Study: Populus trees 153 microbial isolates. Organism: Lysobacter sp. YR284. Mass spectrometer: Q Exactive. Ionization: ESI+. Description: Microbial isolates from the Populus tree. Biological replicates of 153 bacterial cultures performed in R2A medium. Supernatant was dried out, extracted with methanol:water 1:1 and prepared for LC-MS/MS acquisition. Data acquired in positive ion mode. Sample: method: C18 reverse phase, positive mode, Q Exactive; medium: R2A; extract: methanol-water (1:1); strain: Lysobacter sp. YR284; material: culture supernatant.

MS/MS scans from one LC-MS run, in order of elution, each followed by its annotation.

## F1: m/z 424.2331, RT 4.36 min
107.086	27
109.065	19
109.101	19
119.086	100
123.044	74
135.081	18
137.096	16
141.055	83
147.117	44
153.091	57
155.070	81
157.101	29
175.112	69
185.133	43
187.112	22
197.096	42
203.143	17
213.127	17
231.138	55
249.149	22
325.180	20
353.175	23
C22H34NO7+; most likely C22H30O7 as [M+NH4]+. No structure assigned. Estimated probability 0.97.
Peak formulas, by exact mass: 107.086 C8H11+ | 109.065 C7H9O+ | 109.101 C8H13+ | 119.086 C9H11+ | 123.044 C7H7O2+ | 135.081 C9H11O+ | 137.096 C9H13O+ | 141.055 C7H9O3+ | 147.117 C11H15+ | 153.091 C9H13O2+ | 155.070 C8H11O3+ | 157.101 C12H13+ | 175.112 C12H15O+ | 185.133 C14H17+ | 187.112 C13H15O+ | 197.096 C14H13O+ | 203.143 C14H19O+ | 213.127 C15H17O+ | 231.138 C15H19O2+ | 249.149 C15H21O3+ | 325.180 C21H25O3+ (CH9NO4 lost) | 353.175 C22H25O4+ (H9NO3 lost)

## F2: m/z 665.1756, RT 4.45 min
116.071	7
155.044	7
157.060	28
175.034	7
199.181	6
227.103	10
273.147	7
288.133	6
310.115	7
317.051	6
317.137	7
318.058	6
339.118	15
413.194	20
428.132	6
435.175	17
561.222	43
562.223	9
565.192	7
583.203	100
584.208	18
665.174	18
Not annotated.

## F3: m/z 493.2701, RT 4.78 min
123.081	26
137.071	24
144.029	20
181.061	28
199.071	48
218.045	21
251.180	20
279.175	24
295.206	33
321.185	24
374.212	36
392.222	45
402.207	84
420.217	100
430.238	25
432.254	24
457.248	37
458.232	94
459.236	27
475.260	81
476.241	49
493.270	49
Composition C29H37N2O5+; not identified further. Estimated probability 1.00.
Peak formulas, by exact mass: 123.081 C8H11O+ | 137.071 C7H9N2O+ | 144.029 C5H6NO4+ | 181.061 C8H9N2O3+ | 199.071 C8H11N2O4+ | 218.045 C11H8NO4+ | 251.180 C19H23+ | 279.175 C20H23O+ | 295.206 C21H27O+ | 321.185 C22H25O2+ | 374.212 C25H28NO2+ | 392.222 C25H30NO3+ | 402.207 C26H28NO3+ (C3H9NO2 lost) | 420.217 C26H30NO4+ (C3H7NO lost) | 430.238 C28H32NO3+ (CH5NO2 lost) | 432.254 C28H34NO3+ (CH3NO2 lost) | 457.248 C29H33N2O3+ (2 H2O lost) | 458.232 C29H32NO4+ (H2O + NH3 lost) | 475.260 C29H35N2O4+ (H2O lost) | 493.270 C29H37N2O5+ precursor

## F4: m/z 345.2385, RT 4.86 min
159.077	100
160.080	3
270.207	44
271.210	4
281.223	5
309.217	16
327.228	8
C17H33N2O5+; most likely C17H32N2O5 as [M+H]+. No structure assigned. Class: Carboxylic acids and derivatives. Estimated probability 1.00.
Peak formulas, by exact mass: 159.077 C6H11N2O3+ | 270.207 C15H28NO3+ (C2H5NO2 lost) | 281.223 C16H29N2O2+ (CH2O2 + H2O lost) | 309.217 C17H29N2O3+ (2 H2O lost) | 327.228 C17H31N2O4+ (H2O lost)

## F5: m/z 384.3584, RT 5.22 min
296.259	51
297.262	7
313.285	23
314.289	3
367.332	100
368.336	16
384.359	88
C22H46N3O2+; most likely C22H45N3O2 as [M+H]+. No structure assigned. Estimated probability 0.96.
Peak formulas, by exact mass: 296.259 C18H34NO2+ (C4H12N2 lost) | 313.285 C18H37N2O2+ (C4H9N lost) | 367.332 C22H43N2O2+ (NH3 lost) | 384.359 C22H46N3O2+ precursor

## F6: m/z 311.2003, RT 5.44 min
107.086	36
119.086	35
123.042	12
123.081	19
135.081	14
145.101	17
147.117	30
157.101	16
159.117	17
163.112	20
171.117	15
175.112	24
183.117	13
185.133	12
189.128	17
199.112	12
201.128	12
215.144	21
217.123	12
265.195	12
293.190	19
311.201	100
Composition C21H27O2+; not identified further. Estimated probability 1.00.
Peak formulas, by exact mass: 107.086 C8H11+ | 119.086 C9H11+ | 123.081 C8H11O+ | 135.081 C9H11O+ | 145.101 C11H13+ | 147.117 C11H15+ | 157.101 C12H13+ | 159.117 C12H15+ | 163.112 C11H15O+ | 171.117 C13H15+ | 175.112 C12H15O+ | 183.117 C14H15+ | 185.133 C14H17+ | 189.128 C13H17O+ | 199.112 C14H15O+ | 201.128 C14H17O+ | 215.144 C15H19O+ (C6H8O lost) | 217.123 C14H17O2+ (C7H10 lost) | 265.195 C20H25+ (CH2O2 lost) | 293.190 C21H25O+ (H2O lost) | 311.201 C21H27O2+ precursor

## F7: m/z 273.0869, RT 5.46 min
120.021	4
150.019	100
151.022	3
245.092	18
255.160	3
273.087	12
Composition C14H13N2O4+; not identified further. Estimated probability 0.93.
Peak formulas, by exact mass: 150.019 C7H4NO3+ | 245.092 C13H13N2O3+ (CO lost) | 273.087 C14H13N2O4+ precursor

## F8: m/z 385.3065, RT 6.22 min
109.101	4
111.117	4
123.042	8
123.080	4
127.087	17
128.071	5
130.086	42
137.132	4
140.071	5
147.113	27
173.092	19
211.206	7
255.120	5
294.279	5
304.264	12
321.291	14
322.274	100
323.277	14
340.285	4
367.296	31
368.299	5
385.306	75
C21H41N2O4+; most likely C21H40N2O4 as [M+H]+. No structure assigned. Class: Carboxylic acids and derivatives. Estimated probability 0.86.
Peak formulas, by exact mass: 111.117 C8H15+ | 123.080 C8H11O+ | 127.087 C6H11N2O+ | 128.071 C6H10NO2+ | 130.086 C6H12NO2+ | 137.132 C10H17+ | 140.071 C7H10NO2+ | 147.113 C6H15N2O2+ | 173.092 C7H13N2O3+ | 211.206 C14H27O+ | 294.279 C19H36NO+ (C2H5NO3 lost) | 304.264 C20H34NO+ (CH7NO3 lost) | 321.291 C20H37N2O+ (CH2O2 + H2O lost) | 322.274 C20H36NO2+ (CH5NO2 lost) | 340.285 C20H38NO3+ (CH3NO lost) | 367.296 C21H39N2O3+ (H2O lost) | 385.306 C21H41N2O4+ precursor

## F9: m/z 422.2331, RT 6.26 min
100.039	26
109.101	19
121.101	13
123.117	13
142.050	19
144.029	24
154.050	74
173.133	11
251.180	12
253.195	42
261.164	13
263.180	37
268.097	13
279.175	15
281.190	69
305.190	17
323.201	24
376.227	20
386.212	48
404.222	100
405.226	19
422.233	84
Composition C26H32NO4+; not identified further. Estimated probability 0.98.
Peak formulas, by exact mass: 100.039 C4H6NO2+ | 109.101 C8H13+ | 121.101 C9H13+ | 123.117 C9H15+ | 142.050 C6H8NO3+ | 144.029 C5H6NO4+ | 154.050 C7H8NO3+ | 173.133 C13H17+ | 251.180 C19H23+ | 253.195 C19H25+ | 261.164 C20H21+ | 263.180 C20H23+ | 268.097 C16H14NO3+ | 279.175 C20H23O+ | 281.190 C20H25O+ | 305.190 C22H25O+ | 323.201 C22H27O2+ (C4H5NO2 lost) | 376.227 C25H30NO2+ (CH2O2 lost) | 386.212 C26H28NO2+ (2 H2O lost) | 404.222 C26H30NO3+ (H2O lost) | 422.233 C26H32NO4+ precursor

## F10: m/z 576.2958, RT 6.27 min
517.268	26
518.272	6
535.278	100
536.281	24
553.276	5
Unassigned.

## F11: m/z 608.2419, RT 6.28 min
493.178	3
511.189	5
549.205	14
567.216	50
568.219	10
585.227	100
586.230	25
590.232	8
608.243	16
No annotation.

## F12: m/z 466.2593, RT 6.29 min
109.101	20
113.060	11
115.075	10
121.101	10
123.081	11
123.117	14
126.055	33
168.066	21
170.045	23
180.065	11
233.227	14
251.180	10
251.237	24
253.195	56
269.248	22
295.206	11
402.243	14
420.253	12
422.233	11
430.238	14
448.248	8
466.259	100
Composition C28H36NO5+; not identified further. Estimated probability 0.98.
Peak formulas, by exact mass: 109.101 C8H13+ | 113.060 C6H9O2+ | 115.075 C6H11O2+ | 121.101 C9H13+ | 123.081 C8H11O+ | 123.117 C9H15+ | 126.055 C6H8NO2+ | 168.066 C8H10NO3+ | 170.045 C7H8NO4+ | 180.065 C9H10NO3+ | 233.227 C17H29+ | 251.180 C19H23+ | 253.195 C19H25+ | 295.206 C21H27O+ | 402.243 C27H32NO2+ (CH2O2 + H2O lost) | 420.253 C27H34NO3+ (CH2O2 lost) | 422.233 C26H32NO4+ (C2H4O lost) | 430.238 C28H32NO3+ (2 H2O lost) | 448.248 C28H34NO4+ (H2O lost) | 466.259 C28H36NO5+ precursor

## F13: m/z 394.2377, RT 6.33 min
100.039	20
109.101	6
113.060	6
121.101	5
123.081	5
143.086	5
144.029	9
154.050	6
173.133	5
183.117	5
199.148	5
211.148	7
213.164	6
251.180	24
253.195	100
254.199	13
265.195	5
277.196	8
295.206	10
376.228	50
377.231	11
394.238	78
Ion formula probably C25H32NO3+. Estimated probability 0.85.
Peak formulas, by exact mass: 100.039 C4H6NO2+ | 109.101 C8H13+ | 113.060 C6H9O2+ | 121.101 C9H13+ | 123.081 C8H11O+ | 143.086 C11H11+ | 154.050 C7H8NO3+ | 173.133 C13H17+ | 183.117 C14H15+ | 199.148 C15H19+ | 211.148 C16H19+ | 213.164 C16H21+ | 251.180 C19H23+ | 253.195 C19H25+ | 265.195 C20H25+ | 277.196 C21H25+ | 295.206 C21H27O+ (C4H5NO2 lost) | 376.228 C25H30NO2+ (H2O lost) | 394.238 C25H32NO3+ precursor

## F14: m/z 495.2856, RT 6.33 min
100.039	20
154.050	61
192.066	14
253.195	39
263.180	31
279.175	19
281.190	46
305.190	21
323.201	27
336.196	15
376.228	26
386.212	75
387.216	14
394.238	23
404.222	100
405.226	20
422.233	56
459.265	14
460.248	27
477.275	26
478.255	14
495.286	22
Composition C29H39N2O5+; not identified further. Estimated probability 0.99.
Peak formulas, by exact mass: 100.039 C4H6NO2+ | 154.050 C7H8NO3+ | 192.066 C10H10NO3+ | 253.195 C19H25+ | 263.180 C20H23+ | 279.175 C20H23O+ | 281.190 C20H25O+ | 305.190 C22H25O+ | 323.201 C22H27O2+ | 336.196 C22H26NO2+ | 376.228 C25H30NO2+ | 386.212 C26H28NO2+ | 394.238 C25H32NO3+ | 404.222 C26H30NO3+ (C3H9NO2 lost) | 422.233 C26H32NO4+ (C3H7NO lost) | 459.265 C29H35N2O3+ (2 H2O lost) | 460.248 C29H34NO4+ (H2O + NH3 lost) | 477.275 C29H37N2O4+ (H2O lost) | 495.286 C29H39N2O5+ precursor

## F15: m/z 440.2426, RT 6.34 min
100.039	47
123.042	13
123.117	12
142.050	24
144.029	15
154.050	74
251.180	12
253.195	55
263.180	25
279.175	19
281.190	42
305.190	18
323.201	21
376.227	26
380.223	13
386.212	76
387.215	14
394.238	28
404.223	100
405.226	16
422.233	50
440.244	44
Ion formula probably C26H34NO5+. Estimated probability 0.72.
Peak formulas, by exact mass: 100.039 C4H6NO2+ | 123.117 C9H15+ | 142.050 C6H8NO3+ | 144.029 C5H6NO4+ | 154.050 C7H8NO3+ | 251.180 C19H23+ | 253.195 C19H25+ | 263.180 C20H23+ | 279.175 C20H23O+ | 281.190 C20H25O+ | 305.190 C22H25O+ | 323.201 C22H27O2+ | 376.227 C25H30NO2+ (CH2O2 + H2O lost) | 380.223 C24H30NO3+ (C2H4O2 lost) | 386.212 C26H28NO2+ (3 H2O lost) | 394.238 C25H32NO3+ (CH2O2 lost) | 404.223 C26H30NO3+ (2 H2O lost) | 422.233 C26H32NO4+ (H2O lost) | 440.244 C26H34NO5+ precursor

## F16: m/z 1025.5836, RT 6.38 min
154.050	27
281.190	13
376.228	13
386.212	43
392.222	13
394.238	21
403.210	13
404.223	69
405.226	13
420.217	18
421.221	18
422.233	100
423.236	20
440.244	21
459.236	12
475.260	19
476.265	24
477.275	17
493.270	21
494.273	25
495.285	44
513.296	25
Composition C58H81N4O12+; not identified further. Estimated probability 0.99.
Peak formulas, by exact mass: 154.050 C7H8NO3+ | 281.190 C20H25O+ | 376.228 C25H30NO2+ | 386.212 C26H28NO2+ | 392.222 C25H30NO3+ | 394.238 C25H32NO3+ | 404.223 C26H30NO3+ | 420.217 C26H30NO4+ | 421.221 C21H31N3O6+• | 422.233 C26H32NO4+ | 440.244 C26H34NO5+ | 459.236 C21H35N2O9+ | 476.265 C26H38NO7+ | 477.275 C29H37N2O4+ | 495.285 C29H39N2O5+ | 513.296 C29H41N2O6+

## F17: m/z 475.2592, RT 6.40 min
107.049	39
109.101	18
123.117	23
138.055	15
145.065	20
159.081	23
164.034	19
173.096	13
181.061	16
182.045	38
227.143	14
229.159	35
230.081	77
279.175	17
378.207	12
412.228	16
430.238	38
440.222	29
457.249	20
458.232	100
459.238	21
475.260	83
Composition C29H35N2O4+; not identified further. Estimated probability 0.96.
Peak formulas, by exact mass: 107.049 C7H7O+ | 109.101 C8H13+ | 123.117 C9H15+ | 138.055 C7H8NO2+ | 145.065 C10H9O+ | 159.081 C11H11O+ | 164.034 C8H6NO3+ | 173.096 C12H13O+ | 181.061 C8H9N2O3+ | 182.045 C8H8NO4+ | 227.143 C16H19O+ | 229.159 C16H21O+ | 230.081 C13H12NO3+ | 279.175 C20H23O+ | 378.207 C24H28NO3+ (C5H7NO lost) | 412.228 C28H30NO2+ (CH5NO2 lost) | 430.238 C28H32NO3+ (CH3NO lost) | 440.222 C29H30NO3+ (H2O + NH3 lost) | 457.249 C29H33N2O3+ (H2O lost) | 458.232 C29H32NO4+ (NH3 lost) | 475.260 C29H35N2O4+ precursor

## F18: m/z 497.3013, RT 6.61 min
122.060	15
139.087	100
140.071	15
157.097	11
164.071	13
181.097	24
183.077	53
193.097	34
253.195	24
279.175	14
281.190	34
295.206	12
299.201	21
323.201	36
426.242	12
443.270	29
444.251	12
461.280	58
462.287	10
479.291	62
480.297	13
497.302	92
C29H41N2O5+; most likely C29H40N2O5 as [M+H]+. No structure assigned. Estimated probability 0.97.
Peak formulas, by exact mass: 122.060 C7H8NO+ | 139.087 C7H11N2O+ | 140.071 C7H10NO2+ | 157.097 C7H13N2O2+ | 164.071 C9H10NO2+ | 181.097 C9H13N2O2+ | 183.077 C8H11N2O3+ | 193.097 C10H13N2O2+ | 253.195 C19H25+ | 279.175 C20H23O+ | 281.190 C20H25O+ | 295.206 C21H27O+ | 299.201 C20H27O2+ | 323.201 C22H27O2+ | 426.242 C29H32NO2+ (H9NO3 lost) | 443.270 C29H35N2O2+ (3 H2O lost) | 461.280 C29H37N2O3+ (2 H2O lost) | 462.287 C29H38N2O3+• | 479.291 C29H39N2O4+ (H2O lost) | 497.302 C29H41N2O5+ precursor

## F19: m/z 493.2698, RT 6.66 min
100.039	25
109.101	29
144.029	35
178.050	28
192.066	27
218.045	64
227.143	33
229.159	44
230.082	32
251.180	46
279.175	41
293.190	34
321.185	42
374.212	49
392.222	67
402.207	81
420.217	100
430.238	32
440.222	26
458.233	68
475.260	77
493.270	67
Composition C29H37N2O5+; not identified further. Estimated probability 1.00.
Peak formulas, by exact mass: 100.039 C4H6NO2+ | 109.101 C8H13+ | 144.029 C5H6NO4+ | 178.050 C9H8NO3+ | 192.066 C10H10NO3+ | 218.045 C11H8NO4+ | 227.143 C16H19O+ | 229.159 C16H21O+ | 230.082 C13H12NO3+ | 251.180 C19H23+ | 279.175 C20H23O+ | 293.190 C21H25O+ | 321.185 C22H25O2+ | 374.212 C25H28NO2+ | 392.222 C25H30NO3+ | 402.207 C26H28NO3+ (C3H9NO2 lost) | 420.217 C26H30NO4+ (C3H7NO lost) | 430.238 C28H32NO3+ (CH5NO2 lost) | 440.222 C29H30NO3+ (2 H2O + NH3 lost) | 458.233 C29H32NO4+ (H2O + NH3 lost) | 475.260 C29H35N2O4+ (H2O lost) | 493.270 C29H37N2O5+ precursor

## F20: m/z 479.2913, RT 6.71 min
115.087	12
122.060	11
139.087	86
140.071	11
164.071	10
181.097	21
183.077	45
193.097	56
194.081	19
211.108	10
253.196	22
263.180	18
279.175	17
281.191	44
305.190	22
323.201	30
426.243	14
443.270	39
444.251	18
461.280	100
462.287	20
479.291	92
Composition C29H39N2O4+; not identified further. Estimated probability 1.00.
Peak formulas, by exact mass: 115.087 C5H11N2O+ | 122.060 C7H8NO+ | 139.087 C7H11N2O+ | 140.071 C7H10NO2+ | 164.071 C9H10NO2+ | 181.097 C9H13N2O2+ | 183.077 C8H11N2O3+ | 193.097 C10H13N2O2+ | 194.081 C10H12NO3+ | 211.108 C10H15N2O3+ | 253.196 C19H25+ | 263.180 C20H23+ | 279.175 C20H23O+ | 281.191 C20H25O+ | 305.190 C22H25O+ | 323.201 C22H27O2+ | 426.243 C29H32NO2+ (2 H2O + NH3 lost) | 443.270 C29H35N2O2+ (2 H2O lost) | 461.280 C29H37N2O3+ (H2O lost) | 462.287 C29H38N2O3+• | 479.291 C29H39N2O4+ precursor

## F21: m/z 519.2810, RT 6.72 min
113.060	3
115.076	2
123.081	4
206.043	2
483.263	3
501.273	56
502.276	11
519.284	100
C29H40N2NaO5+; most likely C29H40N2O5 as [M+Na]+. No structure assigned. Estimated probability 0.93.
Peak formulas, by exact mass: 113.060 C6H9O2+ | 123.081 C8H11O+ | 501.273 C29H38N2NaO4+ (H2O lost) | 519.284 C29H40N2NaO5+ precursor

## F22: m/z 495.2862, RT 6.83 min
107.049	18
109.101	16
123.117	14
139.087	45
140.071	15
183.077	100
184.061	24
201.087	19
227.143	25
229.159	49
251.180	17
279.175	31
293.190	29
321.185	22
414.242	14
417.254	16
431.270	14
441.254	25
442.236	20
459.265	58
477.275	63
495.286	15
C29H39N2O5+; most likely C29H38N2O5 as [M+H]+. No structure assigned. Estimated probability 0.96.
Peak formulas, by exact mass: 107.049 C7H7O+ | 109.101 C8H13+ | 123.117 C9H15+ | 139.087 C7H11N2O+ | 140.071 C7H10NO2+ | 183.077 C8H11N2O3+ | 184.061 C8H10NO4+ | 201.087 C8H13N2O4+ | 227.143 C16H19O+ | 229.159 C16H21O+ | 251.180 C19H23+ | 279.175 C20H23O+ | 293.190 C21H25O+ | 321.185 C22H25O2+ | 414.242 C28H32NO2+ (CH7NO3 lost) | 417.254 C27H33N2O2+ (C2H6O3 lost) | 431.270 C28H35N2O2+ (CH2O2 + H2O lost) | 441.254 C29H33N2O2+ (3 H2O lost) | 459.265 C29H35N2O3+ (2 H2O lost) | 477.275 C29H37N2O4+ (H2O lost) | 495.286 C29H39N2O5+ precursor

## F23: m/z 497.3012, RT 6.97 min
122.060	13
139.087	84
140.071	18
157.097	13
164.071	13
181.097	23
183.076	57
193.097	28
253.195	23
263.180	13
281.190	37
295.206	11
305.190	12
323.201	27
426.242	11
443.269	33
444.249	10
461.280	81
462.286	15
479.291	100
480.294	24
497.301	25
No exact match. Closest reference: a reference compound, CCC1C(C)CC2C3CC4=CCC(=O)c5c(O)[nH]c(c5O)CCCNC(=O)C=CCC4C3C3OC3C12 ([M+H]+ 495.2853), shifted by +2.0157 (+H2). 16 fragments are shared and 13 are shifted. Ion C29H41N2O5+, neutral C29H40N2O5. The scaffold is a hypothesis.
Peak formulas, by exact mass: 122.060 C7H8NO+ | 139.087 C7H11N2O+ | 140.071 C7H10NO2+ | 157.097 C7H13N2O2+ | 164.071 C9H10NO2+ | 181.097 C9H13N2O2+ | 183.076 C8H11N2O3+ | 193.097 C10H13N2O2+ | 253.195 C19H25+ | 263.180 C20H23+ | 281.190 C20H25O+ | 295.206 C21H27O+ | 305.190 C22H25O+ | 323.201 C22H27O2+ | 443.269 C29H35N2O2+ (3 H2O lost) | 461.280 C29H37N2O3+ (2 H2O lost) | 479.291 C29H39N2O4+ (H2O lost) | 497.301 C29H41N2O5+ precursor

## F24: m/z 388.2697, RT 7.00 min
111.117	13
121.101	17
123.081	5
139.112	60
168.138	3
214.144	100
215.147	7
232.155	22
C20H38NO6+; most likely C20H37NO6 as [M+H]+. No structure assigned. Class: Carboxylic acids and derivatives. Estimated probability 0.97.
Peak formulas, by exact mass: 111.117 C8H15+ | 121.101 C9H13+ | 123.081 C8H11O+ | 139.112 C9H15O+ | 214.144 C11H20NO3+ | 232.155 C11H22NO4+

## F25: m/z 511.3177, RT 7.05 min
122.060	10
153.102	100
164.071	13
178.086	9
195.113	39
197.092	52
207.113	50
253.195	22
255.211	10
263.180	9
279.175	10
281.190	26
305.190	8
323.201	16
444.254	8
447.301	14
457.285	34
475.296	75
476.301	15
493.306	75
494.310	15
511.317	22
C30H43N2O5+; most likely C30H42N2O5 as [M+H]+. No structure assigned. Estimated probability 0.99.
Peak formulas, by exact mass: 122.060 C7H8NO+ | 153.102 C8H13N2O+ | 164.071 C9H10NO2+ | 178.086 C10H12NO2+ | 195.113 C10H15N2O2+ | 197.092 C9H13N2O3+ | 207.113 C11H15N2O2+ | 253.195 C19H25+ | 255.211 C19H27+ | 263.180 C20H23+ | 279.175 C20H23O+ | 281.190 C20H25O+ | 305.190 C22H25O+ | 323.201 C22H27O2+ | 444.254 C29H34NO3+ (CH9NO2 lost) | 447.301 C29H39N2O2+ (CH2O2 + H2O lost) | 457.285 C30H37N2O2+ (3 H2O lost) | 475.296 C30H39N2O3+ (2 H2O lost) | 493.306 C30H41N2O4+ (H2O lost) | 511.317 C30H43N2O5+ precursor
